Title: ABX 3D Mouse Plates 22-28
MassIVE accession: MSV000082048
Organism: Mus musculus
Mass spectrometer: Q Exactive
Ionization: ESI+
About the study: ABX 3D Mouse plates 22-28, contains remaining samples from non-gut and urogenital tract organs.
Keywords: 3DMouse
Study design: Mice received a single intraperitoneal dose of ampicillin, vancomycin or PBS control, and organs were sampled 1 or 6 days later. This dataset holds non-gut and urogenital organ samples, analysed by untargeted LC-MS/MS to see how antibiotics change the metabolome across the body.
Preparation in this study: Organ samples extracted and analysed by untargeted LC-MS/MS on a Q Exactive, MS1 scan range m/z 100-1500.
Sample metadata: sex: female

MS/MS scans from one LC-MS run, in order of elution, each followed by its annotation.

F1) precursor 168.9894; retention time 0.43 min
98.984:10[H4O4P+ loss of C3H2O2] 122.984:3 125.071:3 126.029:3 140.995:100[C2H6O5P+ loss of CO] 141.040:8 144.997:2 150.979:3 168.990:17[C3H6O6P+ (precursor)]
Annotation: Best ion formula, uncertain: C3H6O6P+. Estimated probability 0.85.

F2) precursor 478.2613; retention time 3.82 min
126.022:66[C2H8NO3S+] 157.101:12[C12H13+] 159.116:10[C12H15+] 183.117:9[C14H15+] 199.148:14[C15H19+] 208.064:17[C7H14NO4S+] 209.132:17[C16H17+] 211.149:10[C16H19+] 225.163:9[C17H21+] 227.143:35[C16H19O+] 235.148:19[C18H19+] 253.158:16[C18H21O+] 317.225:36[C24H29+] 335.236:100[C24H31O+] 336.240:14 353.247:27[C24H33O2+] 460.251:30[C26H38NO4S+ loss of H2O] 478.262:37[C26H40NO5S+ (precursor)]
Annotation: The ion is C26H40NO5S+. Estimated probability 1.00.

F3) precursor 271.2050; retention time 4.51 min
84.960:5 105.070:6[C8H9+] 119.085:4[C9H11+] 131.085:15[C10H11+] 143.085:11[C11H11+] 145.101:5[C11H13+] 155.085:6[C12H11+] 169.101:10[C13H13+] 171.117:6[C13H15+] 173.096:17[C12H13O+ loss of C7H14] 183.117:14[C14H15+ loss of C5H12O] 187.112:19[C13H15O+ loss of C6H12] 187.147:5[C14H19+ loss of C5H8O] 197.131:4[C15H17+ loss of C4H10O] 227.179:4[C17H23+ loss of C2H4O] 243.210:6[C18H27+ loss of CO] 253.195:19[C19H25+ loss of H2O] 271.205:100[C19H27O+ (precursor)]
Annotation: The ion is C19H27O+. Estimated probability 1.00.

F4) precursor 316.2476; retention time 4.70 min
60.081:11[C3H10N+] 85.028:100[C4H5O2+] 155.144:5[C10H19O+] 257.174:9[C14H25O4+ loss of C3H9N] 316.248:43[C17H34NO4+ (precursor)]
Annotation: Lipid: CAR 10:0 (C17H33NO4, [M+H]+). The spectrum gives chain length, not branching or attachment site.

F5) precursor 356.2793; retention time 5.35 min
60.081:13[C3H10N+] 69.070:4 80.948:3 82.034:3 85.028:100[C4H5O2+] 90.977:14 97.101:4[C7H13+] 134.114:4 220.934:3 271.829:4 297.206:7[C17H29O4+ loss of C3H9N] 356.279:49[C20H38NO4+ (precursor)]
Annotation: Level 3: CAR 13:1 | C20H37NO4 | [M+H]+.

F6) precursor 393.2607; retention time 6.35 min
57.070:11[C4H9+] 71.086:10[C5H11+] 81.070:3[C6H9+] 83.085:3[C6H11+] 85.101:9[C6H13+] 88.031:2 95.085:16[C7H11+] 98.984:16 109.101:9[C8H13+] 123.117:3 155.010:63 183.041:5 203.962:2 235.775:2 236.947:2 289.850:2 335.189:4 393.260:100[C21H38NaO5+ (precursor)]
Annotation: The ion is C21H38NaO5+. This ion alone may not settle the call. Estimated probability 0.93.

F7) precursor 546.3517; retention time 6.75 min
57.034:4 57.070:13[C4H9+] 71.086:13[C5H11+] 81.070:4[C6H9+] 83.086:4[C6H11+] 85.101:8[C6H13+] 86.096:36[C5H12N+] 88.039:5[C3H6NO2+] 95.085:7[C7H11+] 97.101:4[C7H13+] 104.107:11[C5H14NO+] 109.101:4 146.982:100[C2H5NaO4P+] 341.305:35[C21H41O3+] 342.308:3 487.279:41[C23H45NaO7P+ loss of C3H9N] 488.284:3 546.352:14[C26H54NNaO7P+ (precursor)]
Annotation: The ion is C26H54NNaO7P+. Likely class: Glycerophospholipids. Estimated probability 1.00.

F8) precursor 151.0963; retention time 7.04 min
82.014:3 83.060:4 86.993:2 87.004:4 88.004:5 89.060:100[C4H9O2+ loss of C2H6O2] 93.045:3 95.085:10 105.070:5 109.076:10 109.101:3 110.060:3 110.071:15 124.087:3 128.019:13 134.071:12 135.055:2 151.098:10[C6H15O4+ (precursor)]
Annotation: The ion is C6H15O4+. Likely class: Organooxygen compounds. Possibly formed in the source. Estimated probability 1.00.

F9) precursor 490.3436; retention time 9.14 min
65.015:5 121.855:6 146.034:5 229.037:6 235.053:13[C12H12O3P+] 285.230:6 291.112:48 347.177:100[C20H28O3P+] 348.178:8 386.109:7 403.239:40[C24H36O3P+ loss of C5H13N] 459.302:13[C28H44O3P+ loss of CH5N]
Annotation: The ion is C29H49NO3P+. This ion alone may not settle the call. Estimated probability 0.91.

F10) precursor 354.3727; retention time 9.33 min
59.050:1[C3H7O+] 103.075:8 170.931:2 187.004:2 284.295:16[C18H38NO+ loss of C5H10] 354.372:100[C23H48NO+ (precursor)]
Annotation: The ion is C23H48NO+. Estimated probability 0.92.

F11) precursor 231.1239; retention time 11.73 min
57.042:7 95.862:7 107.061:9[C6H7N2+] 147.092:9[C9H11N2+ loss of C3H4N2O] 148.087:91[C8H10N3+ loss of C4H5NO] 149.071:41[C8H9N2O+ loss of C4H6N2] 149.081:11[C7H9N4+ loss of C5H6O] 189.114:31[C10H13N4+ loss of C2H2O] 190.096:17 231.124:100[C12H15N4O+ (precursor)]
Annotation: The ion is C12H15N4O+. Estimated probability 0.99.
